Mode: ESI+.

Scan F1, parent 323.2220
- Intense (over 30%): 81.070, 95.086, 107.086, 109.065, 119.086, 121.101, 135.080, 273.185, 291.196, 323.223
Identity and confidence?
The ion is C19H31O4+. Confidence 1.00. Retention 10.0 min.
Fragment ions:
81.070: C6H9+
95.086: C7H11+
107.086: C8H11+
109.065: C7H9O+
119.086: C9H11+
121.101: C9H13+
135.080: C9H11O+
273.185: C18H25O2+ (loss of CH6O2)
291.196: C18H27O3+ (loss of CH4O)
323.223: C19H31O4+ (precursor)

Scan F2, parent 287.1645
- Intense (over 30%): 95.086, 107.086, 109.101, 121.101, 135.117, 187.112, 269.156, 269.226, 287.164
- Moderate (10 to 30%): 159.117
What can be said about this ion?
The ion is C18H23O3+. Confidence 0.99. Retention 10.0 min.
Fragment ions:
95.086: C7H11+
107.086: C8H11+
109.101: C8H13+
121.101: C9H13+
135.117: C10H15+
159.117: C12H15+
187.112: C13H15O+
287.164: C18H23O3+ (precursor)

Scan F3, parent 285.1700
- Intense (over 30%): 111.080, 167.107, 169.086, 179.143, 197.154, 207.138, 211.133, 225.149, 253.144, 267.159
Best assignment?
The ion is C15H25O5+. Confidence 0.99. Retention 10.0 min.
Fragment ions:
111.080: C7H11O+
167.107: C10H15O2+
169.086: C9H13O3+
179.143: C12H19O+
197.154: C12H21O2+ (loss of C3H4O3)
207.138: C13H19O2+ (loss of C2H6O3)
211.133: C12H19O3+ (loss of C3H6O2)
225.149: C13H21O3+ (loss of C2H4O2)
253.144: C14H21O4+ (loss of CH4O)
267.159: C15H23O4+ (loss of H2O)

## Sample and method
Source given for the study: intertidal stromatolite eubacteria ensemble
Acquired on: Q Exactive
Sample metadata: material: pool water (dissolved organic matter); setting: stromatolite barrage pool; method: C18 reverse phase, positive ESI, Q Exactive; site: S1
Title: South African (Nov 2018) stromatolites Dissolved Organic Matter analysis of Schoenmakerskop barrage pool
